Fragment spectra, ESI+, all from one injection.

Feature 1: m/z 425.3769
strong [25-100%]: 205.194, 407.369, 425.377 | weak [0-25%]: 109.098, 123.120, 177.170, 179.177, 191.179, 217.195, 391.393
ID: The ion is C30H49O+. Likely class: Prenol lipids. Observed at 1139 s.
Annotated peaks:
  m/z 205.194 C15H25+
  m/z 217.195 C16H25+
  m/z 407.369 C30H47+ loss of H2O
  m/z 425.377 C30H49O+ (precursor)

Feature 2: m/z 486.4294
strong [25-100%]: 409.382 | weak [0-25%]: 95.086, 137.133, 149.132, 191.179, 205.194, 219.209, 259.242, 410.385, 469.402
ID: Likely formula C32H52O2 ([M+NH4]+, ion C32H56NO2+). Observed at 1132 s.
Annotated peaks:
  m/z 95.086 C7H11+
  m/z 137.133 C10H17+
  m/z 205.194 C15H25+
  m/z 219.209 C16H27+
  m/z 259.242 C19H31+
  m/z 409.382 C30H49+ loss of C2H7NO2
  m/z 469.402 C32H53O2+ loss of NH3
Possible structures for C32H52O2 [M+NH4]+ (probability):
  lupeol acetate, C=C(C)C1CCC2(C)CCC3(C)C(CCC4C5(C)CCC(OC(C)=O)C(C)(C)C5CCC43C)C12, p=0.19
  taraxasterol acetate, C=C1CCC2(C)CCC3(C)C(CCC4C5(C)CCC(OC(C)=O)C(C)(C)C5CCC43C)C2C1C, p=0.12
  Germanicol acetate, CC(=O)OC1CCC2(C)C(CCC3(C)C2CCC2C4=CC(C)(C)CCC4(C)CCC23C)C1(C)C, p=0.09
  other, p=0.60

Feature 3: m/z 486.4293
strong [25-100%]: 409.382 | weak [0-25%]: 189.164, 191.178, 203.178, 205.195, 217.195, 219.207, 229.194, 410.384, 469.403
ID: Likely formula C32H52O2 ([M+NH4]+, ion C32H56NO2+). Observed at 1157 s.
Annotated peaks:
  m/z 205.195 C15H25+
  m/z 217.195 C16H25+
  m/z 229.194 C17H25+
  m/z 409.382 C30H49+ loss of C2H7NO2
  m/z 469.403 C32H53O2+ loss of NH3
Possible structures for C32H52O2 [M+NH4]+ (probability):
  lupeol acetate, C=C(C)C1CCC2(C)CCC3(C)C(CCC4C5(C)CCC(OC(C)=O)C(C)(C)C5CCC43C)C12, p=0.19
  taraxasterol acetate, C=C1CCC2(C)CCC3(C)C(CCC4C5(C)CCC(OC(C)=O)C(C)(C)C5CCC43C)C2C1C, p=0.12
  Germanicol acetate, CC(=O)OC1CCC2(C)C(CCC3(C)C2CCC2C4=CC(C)(C)CCC4(C)CCC23C)C1(C)C, p=0.09
  other, p=0.60

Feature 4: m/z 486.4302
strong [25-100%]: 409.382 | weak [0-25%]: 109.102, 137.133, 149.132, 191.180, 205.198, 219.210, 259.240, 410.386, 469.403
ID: The ion is C32H56NO2+. Likely class: Prenol lipids. Observed at 1131 s.
Annotated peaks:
  m/z 109.102 C8H13+
  m/z 137.133 C10H17+
  m/z 219.210 C16H27+
  m/z 259.240 C19H31+
  m/z 409.382 C30H49+ loss of C2H7NO2
  m/z 469.403 C32H53O2+ loss of NH3

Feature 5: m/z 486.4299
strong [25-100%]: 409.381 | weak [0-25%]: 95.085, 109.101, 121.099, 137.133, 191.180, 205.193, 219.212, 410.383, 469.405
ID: Likely formula C32H52O2 ([M+NH4]+, ion C32H56NO2+). Likely class: Prenol lipids. Observed at 1148 s.
Annotated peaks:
  m/z 95.085 C7H11+
  m/z 109.101 C8H13+
  m/z 137.133 C10H17+
  m/z 205.193 C15H25+
  m/z 219.212 C16H27+
  m/z 409.381 C30H49+ loss of C2H7NO2
  m/z 469.405 C32H53O2+ loss of NH3
Possible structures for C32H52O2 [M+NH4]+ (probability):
  lupeol acetate, C=C(C)C1CCC2(C)CCC3(C)C(CCC4C5(C)CCC(OC(C)=O)C(C)(C)C5CCC43C)C12, p=0.19
  taraxasterol acetate, C=C1CCC2(C)CCC3(C)C(CCC4C5(C)CCC(OC(C)=O)C(C)(C)C5CCC43C)C2C1C, p=0.12
  Germanicol acetate, CC(=O)OC1CCC2(C)C(CCC3(C)C2CCC2C4=CC(C)(C)CCC4(C)CCC23C)C1(C)C, p=0.09
  other, p=0.60

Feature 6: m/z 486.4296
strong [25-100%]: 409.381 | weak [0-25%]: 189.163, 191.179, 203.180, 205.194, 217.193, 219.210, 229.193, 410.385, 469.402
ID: Likely formula C32H52O2 ([M+NH4]+, ion C32H56NO2+). Likely class: Prenol lipids. Observed at 1157 s.
Annotated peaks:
  m/z 205.194 C15H25+
  m/z 217.193 C16H25+
  m/z 219.210 C16H27+
  m/z 229.193 C17H25+
  m/z 409.381 C30H49+ loss of C2H7NO2
  m/z 469.402 C32H53O2+ loss of NH3
Possible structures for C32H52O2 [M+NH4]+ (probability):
  lupeol acetate, C=C(C)C1CCC2(C)CCC3(C)C(CCC4C5(C)CCC(OC(C)=O)C(C)(C)C5CCC43C)C12, p=0.19
  taraxasterol acetate, C=C1CCC2(C)CCC3(C)C(CCC4C5(C)CCC(OC(C)=O)C(C)(C)C5CCC43C)C2C1C, p=0.12
  Germanicol acetate, CC(=O)OC1CCC2(C)C(CCC3(C)C2CCC2C4=CC(C)(C)CCC4(C)CCC23C)C1(C)C, p=0.09
  other, p=0.60

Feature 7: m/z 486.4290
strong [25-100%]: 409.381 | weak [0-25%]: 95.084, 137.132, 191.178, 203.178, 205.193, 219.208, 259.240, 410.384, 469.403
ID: Likely formula C32H52O2 ([M+NH4]+, ion C32H56NO2+). Likely class: Prenol lipids. Observed at 1133 s.
Annotated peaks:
  m/z 95.084 C7H11+
  m/z 137.132 C10H17+
  m/z 205.193 C15H25+
  m/z 219.208 C16H27+
  m/z 259.240 C19H31+
  m/z 409.381 C30H49+ loss of C2H7NO2
  m/z 469.403 C32H53O2+ loss of NH3
Possible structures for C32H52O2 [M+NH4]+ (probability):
  lupeol acetate, C=C(C)C1CCC2(C)CCC3(C)C(CCC4C5(C)CCC(OC(C)=O)C(C)(C)C5CCC43C)C12, p=0.19
  taraxasterol acetate, C=C1CCC2(C)CCC3(C)C(CCC4C5(C)CCC(OC(C)=O)C(C)(C)C5CCC43C)C2C1C, p=0.12
  Germanicol acetate, CC(=O)OC1CCC2(C)C(CCC3(C)C2CCC2C4=CC(C)(C)CCC4(C)CCC23C)C1(C)C, p=0.09
  other, p=0.60

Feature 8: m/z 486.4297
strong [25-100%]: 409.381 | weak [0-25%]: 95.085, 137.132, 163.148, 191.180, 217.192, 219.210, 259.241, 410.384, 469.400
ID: Likely formula C32H52O2 ([M+NH4]+, ion C32H56NO2+). Observed at 1132 s.
Annotated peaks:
  m/z 95.085 C7H11+
  m/z 137.132 C10H17+
  m/z 217.192 C16H25+
  m/z 219.210 C16H27+
  m/z 259.241 C19H31+
  m/z 409.381 C30H49+ loss of C2H7NO2
  m/z 469.400 C32H53O2+ loss of NH3
Possible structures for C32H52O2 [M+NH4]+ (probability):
  lupeol acetate, C=C(C)C1CCC2(C)CCC3(C)C(CCC4C5(C)CCC(OC(C)=O)C(C)(C)C5CCC43C)C12, p=0.19
  taraxasterol acetate, C=C1CCC2(C)CCC3(C)C(CCC4C5(C)CCC(OC(C)=O)C(C)(C)C5CCC43C)C2C1C, p=0.12
  Germanicol acetate, CC(=O)OC1CCC2(C)C(CCC3(C)C2CCC2C4=CC(C)(C)CCC4(C)CCC23C)C1(C)C, p=0.09
  other, p=0.60

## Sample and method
Organism or sample type: Euphorbia fiherenensis
Instrument: Maxis II q-TOF
Preparation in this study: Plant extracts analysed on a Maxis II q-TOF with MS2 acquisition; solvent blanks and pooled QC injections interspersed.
Project: Various plant parts
Repository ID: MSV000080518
